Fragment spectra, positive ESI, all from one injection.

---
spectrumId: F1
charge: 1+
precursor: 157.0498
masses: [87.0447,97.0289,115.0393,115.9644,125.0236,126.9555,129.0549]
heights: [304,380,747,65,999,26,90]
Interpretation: The ion is C7H9O4+. tR 3.2 min.
Peak assignments: m/z 87.0447 C4H7O2+ loss of C3H2O2; m/z 97.0289 C5H5O2+ loss of C2H4O2; m/z 115.0393 C5H7O3+ loss of C2H2O; m/z 125.0236 C6H5O3+ loss of CH4O; m/z 129.0549 C6H9O3+ loss of CO

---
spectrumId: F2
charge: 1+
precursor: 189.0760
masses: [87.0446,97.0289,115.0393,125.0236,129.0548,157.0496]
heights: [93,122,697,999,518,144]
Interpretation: Likely formula C8H12O5 ([M+H]+, ion C8H13O5+). tR 3.2 min.
Peak assignments: m/z 87.0446 C4H7O2+; m/z 97.0289 C5H5O2+ loss of C3H8O3; m/z 115.0393 C5H7O3+ loss of C3H6O2; m/z 125.0236 C6H5O3+ loss of C2H8O2; m/z 129.0548 C6H9O3+ loss of C2H4O2; m/z 157.0496 C7H9O4+ loss of CH4O

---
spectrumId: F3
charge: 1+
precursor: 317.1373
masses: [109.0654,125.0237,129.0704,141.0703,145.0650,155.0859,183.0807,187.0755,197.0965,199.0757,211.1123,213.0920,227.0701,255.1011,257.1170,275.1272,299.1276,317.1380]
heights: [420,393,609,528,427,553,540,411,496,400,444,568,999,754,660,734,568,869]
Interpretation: Best ion formula, uncertain: C18H21O5+. tR 3.2 min.
Peak assignments: m/z 109.0654 C7H9O+; m/z 125.0237 C6H5O3+; m/z 129.0704 C10H9+; m/z 141.0703 C11H9+; m/z 145.0650 C10H9O+; m/z 155.0859 C12H11+; m/z 183.0807 C13H11O+; m/z 187.0755 C12H11O2+; m/z 197.0965 C14H13O+; m/z 199.0757 C13H11O2+; m/z 211.1123 C15H15O+; m/z 213.0920 C14H13O2+; m/z 227.0701 C14H11O3+ loss of C4H10O2; m/z 255.1011 C16H15O3+ loss of C2H6O2; m/z 257.1170 C16H17O3+ loss of C2H4O2; m/z 275.1272 C16H19O4+ loss of C2H2O; m/z 299.1276 C18H19O4+ loss of H2O; m/z 317.1380 C18H21O5+ (precursor)

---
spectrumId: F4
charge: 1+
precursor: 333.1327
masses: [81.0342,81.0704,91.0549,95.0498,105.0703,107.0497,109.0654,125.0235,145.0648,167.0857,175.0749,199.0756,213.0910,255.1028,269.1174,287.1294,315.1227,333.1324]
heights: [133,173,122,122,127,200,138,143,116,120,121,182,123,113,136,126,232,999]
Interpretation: The ion is C18H21O6+. tR 3.2 min.
Peak assignments: m/z 81.0342 C5H5O+; m/z 81.0704 C6H9+; m/z 91.0549 C7H7+; m/z 95.0498 C6H7O+; m/z 105.0703 C8H9+; m/z 107.0497 C7H7O+; m/z 109.0654 C7H9O+; m/z 125.0235 C6H5O3+; m/z 145.0648 C10H9O+; m/z 167.0857 C13H11+; m/z 175.0749 C11H11O2+; m/z 199.0756 C13H11O2+; m/z 213.0910 C14H13O2+; m/z 255.1028 C16H15O3+ loss of C2H6O3; m/z 269.1174 C17H17O3+ loss of CH2O2 + H2O; m/z 287.1294 C17H19O4+ loss of CH2O2; m/z 315.1227 C18H19O5+ loss of H2O; m/z 333.1324 C18H21O6+ (precursor)

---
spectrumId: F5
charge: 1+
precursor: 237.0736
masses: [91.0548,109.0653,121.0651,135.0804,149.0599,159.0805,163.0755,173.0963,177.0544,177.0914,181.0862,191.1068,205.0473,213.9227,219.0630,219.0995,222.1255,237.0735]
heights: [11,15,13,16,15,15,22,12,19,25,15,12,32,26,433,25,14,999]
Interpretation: Likely formula C10H14O5 ([M+Na]+, ion C10H14NaO5+). tR 3.3 min.
Peak assignments: m/z 163.0755 C10H11O2+ loss of H3NaO3; m/z 177.0544 C10H9O3+ loss of H5NaO2; m/z 205.0473 C9H10NaO4+ loss of CH4O; m/z 219.0630 C10H12NaO4+ loss of H2O; m/z 237.0735 C10H14NaO5+ (precursor)

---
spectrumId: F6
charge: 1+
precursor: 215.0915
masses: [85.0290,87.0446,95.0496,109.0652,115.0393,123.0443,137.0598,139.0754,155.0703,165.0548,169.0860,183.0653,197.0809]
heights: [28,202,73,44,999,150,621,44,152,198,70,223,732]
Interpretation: The ion is C10H15O5+. tR 3.3 min.
Peak assignments: m/z 87.0446 C4H7O2+; m/z 95.0496 C6H7O+; m/z 109.0652 C7H9O+; m/z 115.0393 C5H7O3+; m/z 123.0443 C7H7O2+ loss of C3H8O3; m/z 137.0598 C8H9O2+ loss of C2H6O3; m/z 139.0754 C8H11O2+ loss of C2H4O3; m/z 155.0703 C8H11O3+ loss of C2H4O2; m/z 165.0548 C9H9O3+ loss of CH6O2; m/z 169.0860 C9H13O3+ loss of CH2O2; m/z 183.0653 C9H11O4+ loss of CH4O; m/z 197.0809 C10H13O4+ loss of H2O

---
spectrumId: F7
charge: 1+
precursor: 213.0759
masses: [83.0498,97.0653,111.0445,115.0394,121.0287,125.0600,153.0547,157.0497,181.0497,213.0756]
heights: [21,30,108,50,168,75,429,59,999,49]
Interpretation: Likely formula C10H12O5 ([M+H]+, ion C10H13O5+). tR 3.3 min.
Peak assignments: m/z 111.0445 C6H7O2+; m/z 115.0394 C5H7O3+ loss of C5H6O2; m/z 121.0287 C7H5O2+ loss of C3H8O3; m/z 125.0600 C7H9O2+ loss of C3H4O3; m/z 153.0547 C8H9O3+ loss of C2H4O2; m/z 157.0497 C7H9O4+ loss of C3H4O; m/z 181.0497 C9H9O4+ loss of CH4O; m/z 213.0756 C10H13O5+ (precursor)

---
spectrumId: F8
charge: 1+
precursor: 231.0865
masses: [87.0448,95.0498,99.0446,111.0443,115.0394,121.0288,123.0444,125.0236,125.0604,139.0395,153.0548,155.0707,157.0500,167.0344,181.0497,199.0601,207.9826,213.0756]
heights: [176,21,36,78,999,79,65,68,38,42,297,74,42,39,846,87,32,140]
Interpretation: Likely formula C10H14O6 ([M+H]+, ion C10H15O6+). tR 3.3 min.
Peak assignments: m/z 87.0448 C4H7O2+; m/z 111.0443 C6H7O2+; m/z 115.0394 C5H7O3+; m/z 121.0288 C7H5O2+; m/z 123.0444 C7H7O2+; m/z 125.0236 C6H5O3+; m/z 139.0395 C7H7O3+ loss of C3H8O3; m/z 153.0548 C8H9O3+ loss of C2H6O3; m/z 155.0707 C8H11O3+ loss of C2H4O3; m/z 157.0500 C7H9O4+ loss of C3H6O2; m/z 181.0497 C9H9O4+ loss of CH6O2; m/z 199.0601 C9H11O5+ loss of CH4O; m/z 213.0756 C10H13O5+ loss of H2O

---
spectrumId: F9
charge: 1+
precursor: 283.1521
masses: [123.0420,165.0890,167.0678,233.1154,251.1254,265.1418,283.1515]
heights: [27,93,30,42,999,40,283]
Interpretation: The ion is C13H24NaO5+. tR 3.3 min.
Peak assignments: m/z 165.0890 C8H14NaO2+; m/z 251.1254 C12H20NaO4+ loss of CH4O; m/z 265.1418 C13H22NaO4+ loss of H2O; m/z 283.1515 C13H24NaO5+ (precursor)

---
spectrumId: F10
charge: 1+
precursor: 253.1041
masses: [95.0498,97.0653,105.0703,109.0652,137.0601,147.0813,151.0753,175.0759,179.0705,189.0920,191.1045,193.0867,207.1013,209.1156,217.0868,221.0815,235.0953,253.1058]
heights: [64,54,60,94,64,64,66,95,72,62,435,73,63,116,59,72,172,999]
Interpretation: Likely formula C11H18O5 ([M+Na]+, ion C11H18NaO5+). tR 3.4 min.
Peak assignments: m/z 95.0498 C6H7O+; m/z 97.0653 C6H9O+; m/z 105.0703 C8H9+; m/z 109.0652 C7H9O+; m/z 137.0601 C8H9O2+; m/z 147.0813 C10H11O+; m/z 151.0753 C9H11O2+; m/z 175.0759 C11H11O2+ loss of H7NaO3; m/z 179.0705 C10H11O3+ loss of CH7NaO2; m/z 191.1045 C10H16NaO2+ loss of CH2O3; m/z 193.0867 C11H13O3+ loss of H5NaO2; m/z 209.1156 C10H18NaO3+ loss of CO2; m/z 235.0953 C11H16NaO4+ loss of H2O; m/z 253.1058 C11H18NaO5+ (precursor)

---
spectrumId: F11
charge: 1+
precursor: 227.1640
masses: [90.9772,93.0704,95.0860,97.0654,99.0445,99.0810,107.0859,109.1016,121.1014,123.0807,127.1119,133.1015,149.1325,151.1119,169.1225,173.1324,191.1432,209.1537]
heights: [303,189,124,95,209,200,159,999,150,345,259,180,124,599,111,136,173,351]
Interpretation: The ion is C13H23O3+. tR 3.5 min.
Peak assignments: m/z 93.0704 C7H9+; m/z 95.0860 C7H11+; m/z 97.0654 C6H9O+; m/z 99.0445 C5H7O2+; m/z 99.0810 C6H11O+; m/z 107.0859 C8H11+; m/z 109.1016 C8H13+; m/z 121.1014 C9H13+; m/z 123.0807 C8H11O+; m/z 127.1119 C8H15O+; m/z 133.1015 C10H13+ loss of C3H10O3; m/z 149.1325 C11H17+ loss of C2H6O3; m/z 151.1119 C10H15O+ loss of C3H8O2; m/z 169.1225 C10H17O2+ loss of C3H6O; m/z 173.1324 C13H17+ loss of 3 H2O; m/z 191.1432 C13H19O+ loss of 2 H2O; m/z 209.1537 C13H21O2+ loss of H2O

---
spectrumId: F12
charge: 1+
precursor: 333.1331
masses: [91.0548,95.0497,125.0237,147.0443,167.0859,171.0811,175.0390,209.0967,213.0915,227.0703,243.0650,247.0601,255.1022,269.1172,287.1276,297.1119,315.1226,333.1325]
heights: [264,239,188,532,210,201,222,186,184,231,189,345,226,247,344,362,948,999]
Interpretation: The ion is C18H21O6+. tR 3.6 min.
Peak assignments: m/z 91.0548 C7H7+; m/z 95.0497 C6H7O+; m/z 125.0237 C6H5O3+; m/z 147.0443 C9H7O2+; m/z 167.0859 C13H11+; m/z 171.0811 C12H11O+; m/z 175.0390 C10H7O3+; m/z 209.0967 C15H13O+; m/z 213.0915 C14H13O2+; m/z 227.0703 C14H11O3+; m/z 243.0650 C14H11O4+ loss of C4H10O2; m/z 247.0601 C13H11O5+ loss of C5H10O; m/z 255.1022 C16H15O3+ loss of C2H6O3; m/z 269.1172 C17H17O3+ loss of CH2O2 + H2O; m/z 287.1276 C17H19O4+ loss of CH2O2; m/z 297.1119 C18H17O4+ loss of 2 H2O; m/z 315.1226 C18H19O5+ loss of H2O; m/z 333.1325 C18H21O6+ (precursor)

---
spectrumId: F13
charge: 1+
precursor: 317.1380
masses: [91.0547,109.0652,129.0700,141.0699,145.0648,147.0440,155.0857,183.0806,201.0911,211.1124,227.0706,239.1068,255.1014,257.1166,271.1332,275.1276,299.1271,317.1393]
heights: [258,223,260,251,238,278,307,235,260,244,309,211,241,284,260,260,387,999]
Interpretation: The ion is C18H21O5+. tR 3.6 min.
Peak assignments: m/z 91.0547 C7H7+; m/z 109.0652 C7H9O+; m/z 129.0700 C10H9+; m/z 141.0699 C11H9+; m/z 145.0648 C10H9O+; m/z 147.0440 C9H7O2+; m/z 155.0857 C12H11+; m/z 183.0806 C13H11O+; m/z 201.0911 C13H13O2+; m/z 211.1124 C15H15O+; m/z 227.0706 C14H11O3+ loss of C4H10O2; m/z 239.1068 C16H15O2+ loss of C2H6O3; m/z 255.1014 C16H15O3+ loss of C2H6O2; m/z 257.1166 C16H17O3+ loss of C2H4O2; m/z 271.1332 C17H19O3+ loss of CH2O2; m/z 275.1276 C16H19O4+ loss of C2H2O; m/z 299.1271 C18H19O4+ loss of H2O; m/z 317.1393 C18H21O5+ (precursor)

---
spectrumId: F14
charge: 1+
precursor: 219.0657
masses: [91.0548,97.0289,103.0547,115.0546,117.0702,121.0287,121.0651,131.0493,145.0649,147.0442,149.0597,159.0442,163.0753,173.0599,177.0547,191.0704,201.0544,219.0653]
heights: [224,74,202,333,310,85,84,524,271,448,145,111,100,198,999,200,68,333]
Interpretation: The ion is C12H11O4+. tR 3.7 min.
Peak assignments: m/z 91.0548 C7H7+; m/z 97.0289 C5H5O2+; m/z 103.0547 C8H7+; m/z 115.0546 C9H7+; m/z 117.0702 C9H9+; m/z 121.0287 C7H5O2+ loss of C5H6O2; m/z 121.0651 C8H9O+ loss of C4H2O3; m/z 131.0493 C9H7O+ loss of C3H4O3; m/z 145.0649 C10H9O+ loss of C2H2O3; m/z 147.0442 C9H7O2+ loss of C3H4O2; m/z 149.0597 C9H9O2+ loss of C3H2O2; m/z 159.0442 C10H7O2+ loss of C2H4O2; m/z 163.0753 C10H11O2+ loss of C2O2; m/z 173.0599 C11H9O2+ loss of CH2O2; m/z 177.0547 C10H9O3+ loss of C2H2O; m/z 191.0704 C11H11O3+ loss of CO; m/z 201.0544 C12H9O3+ loss of H2O; m/z 219.0653 C12H11O4+ (precursor)

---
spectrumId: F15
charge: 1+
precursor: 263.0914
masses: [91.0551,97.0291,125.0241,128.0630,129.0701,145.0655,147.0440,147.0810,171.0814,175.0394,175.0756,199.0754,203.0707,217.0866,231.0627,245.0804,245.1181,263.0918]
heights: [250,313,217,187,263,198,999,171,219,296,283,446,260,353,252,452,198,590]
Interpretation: The ion is C14H15O5+. tR 3.8 min.
Peak assignments: m/z 91.0551 C7H7+; m/z 97.0291 C5H5O2+; m/z 125.0241 C6H5O3+; m/z 128.0630 C10H8+•; m/z 129.0701 C10H9+; m/z 145.0655 C10H9O+; m/z 147.0440 C9H7O2+; m/z 147.0810 C10H11O+; m/z 171.0814 C12H11O+ loss of C2H4O4; m/z 175.0394 C10H7O3+ loss of C4H8O2; m/z 175.0756 C11H11O2+ loss of C3H4O3; m/z 199.0754 C13H11O2+ loss of CH2O2 + H2O; m/z 203.0707 C12H11O3+ loss of C2H4O2; m/z 217.0866 C13H13O3+ loss of CH2O2; m/z 245.0804 C14H13O4+ loss of H2O; m/z 263.0918 C14H15O5+ (precursor)

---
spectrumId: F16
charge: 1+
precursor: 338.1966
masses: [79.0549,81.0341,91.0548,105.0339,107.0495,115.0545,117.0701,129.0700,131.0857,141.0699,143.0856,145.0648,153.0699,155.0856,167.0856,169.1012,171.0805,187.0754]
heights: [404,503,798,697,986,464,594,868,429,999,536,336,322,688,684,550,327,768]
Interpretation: Likely formula C18H24O5 ([M+NH4]+, ion C18H28NO5+). tR 3.9 min.
Peak assignments: m/z 79.0549 C6H7+; m/z 81.0341 C5H5O+; m/z 91.0548 C7H7+; m/z 105.0339 C7H5O+; m/z 107.0495 C7H7O+; m/z 115.0545 C9H7+; m/z 117.0701 C9H9+; m/z 129.0700 C10H9+; m/z 131.0857 C10H11+; m/z 141.0699 C11H9+; m/z 143.0856 C11H11+; m/z 145.0648 C10H9O+; m/z 153.0699 C12H9+; m/z 155.0856 C12H11+; m/z 167.0856 C13H11+; m/z 169.1012 C13H13+; m/z 171.0805 C12H11O+

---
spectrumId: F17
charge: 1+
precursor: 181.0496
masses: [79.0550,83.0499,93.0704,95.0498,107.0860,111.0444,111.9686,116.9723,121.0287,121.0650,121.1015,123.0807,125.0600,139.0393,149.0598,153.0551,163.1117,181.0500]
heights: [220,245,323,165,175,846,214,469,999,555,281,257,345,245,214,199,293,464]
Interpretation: The ion is C9H9O4+. tR 3.9 min.
Peak assignments: m/z 79.0550 C6H7+; m/z 83.0499 C5H7O+ loss of C4H2O3; m/z 93.0704 C7H9+ loss of C2O4; m/z 95.0498 C6H7O+ loss of C3H2O3; m/z 111.0444 C6H7O2+ loss of C3H2O2; m/z 121.0287 C7H5O2+ loss of C2H4O2; m/z 125.0600 C7H9O2+ loss of C2O2; m/z 139.0393 C7H7O3+ loss of C2H2O; m/z 153.0551 C8H9O3+ loss of CO; m/z 181.0500 C9H9O4+ (precursor)

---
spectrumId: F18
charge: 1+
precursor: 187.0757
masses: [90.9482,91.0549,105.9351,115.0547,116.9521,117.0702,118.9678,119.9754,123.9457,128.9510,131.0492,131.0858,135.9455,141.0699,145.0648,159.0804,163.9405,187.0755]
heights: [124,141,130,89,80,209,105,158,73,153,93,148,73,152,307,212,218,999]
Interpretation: The ion is C12H11O2+. tR 3.9 min.
Peak assignments: m/z 91.0549 C7H7+ loss of C5H4O2; m/z 115.0547 C9H7+ loss of C3H4O2; m/z 117.0702 C9H9+ loss of C3H2O2; m/z 131.0492 C9H7O+ loss of C3H4O; m/z 131.0858 C10H11+ loss of C2O2; m/z 141.0699 C11H9+ loss of CH2O2; m/z 145.0648 C10H9O+ loss of C2H2O; m/z 159.0804 C11H11O+ loss of CO; m/z 187.0755 C12H11O2+ (precursor)

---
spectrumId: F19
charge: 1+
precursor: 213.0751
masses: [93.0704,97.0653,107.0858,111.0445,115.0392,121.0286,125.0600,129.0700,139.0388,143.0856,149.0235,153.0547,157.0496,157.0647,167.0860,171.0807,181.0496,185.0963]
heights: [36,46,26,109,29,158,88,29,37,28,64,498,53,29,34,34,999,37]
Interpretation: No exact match. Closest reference: 2,6-Dimethoxy-4-methylphenol, COc1cc(C)cc(OC)c1O ([M+H]+ 169.0859), shifted by +43.9898 (+CO2). Ion C10H13O5+, neutral C10H12O5. The scaffold is a hypothesis. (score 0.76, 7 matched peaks). tR 3.9 min.
Peak assignments: m/z 111.0445 C6H7O2+; m/z 125.0600 C7H9O2+ loss of C3H4O3; m/z 139.0388 C7H7O3+ loss of C3H6O2; m/z 153.0547 C8H9O3+ loss of C2H4O2; m/z 181.0496 C9H9O4+ loss of CH4O

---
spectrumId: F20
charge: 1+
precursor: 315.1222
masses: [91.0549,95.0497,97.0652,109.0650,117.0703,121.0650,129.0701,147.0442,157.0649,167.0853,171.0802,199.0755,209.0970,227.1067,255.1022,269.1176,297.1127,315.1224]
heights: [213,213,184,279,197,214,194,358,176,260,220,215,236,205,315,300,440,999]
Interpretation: The ion is C18H19O5+. tR 3.9 min.
Peak assignments: m/z 91.0549 C7H7+; m/z 95.0497 C6H7O+; m/z 97.0652 C6H9O+; m/z 109.0650 C7H9O+; m/z 117.0703 C9H9+; m/z 121.0650 C8H9O+; m/z 129.0701 C10H9+; m/z 147.0442 C9H7O2+; m/z 157.0649 C11H9O+; m/z 167.0853 C13H11+; m/z 171.0802 C12H11O+; m/z 199.0755 C13H11O2+; m/z 209.0970 C15H13O+; m/z 227.1067 C15H15O2+ loss of C3H4O3; m/z 255.1022 C16H15O3+ loss of C2H4O2; m/z 269.1176 C17H17O3+ loss of CH2O2; m/z 297.1127 C18H17O4+ loss of H2O; m/z 315.1224 C18H19O5+ (precursor)

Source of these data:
Organism: Stachytarpheta cayennensis
MS platform: Q Exactive
Latitude and longitude as deposited: 21.64 N, 158.07 W
Method: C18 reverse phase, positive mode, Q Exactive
Material: plant
Extract: methanol-water (4:1)
Dataset: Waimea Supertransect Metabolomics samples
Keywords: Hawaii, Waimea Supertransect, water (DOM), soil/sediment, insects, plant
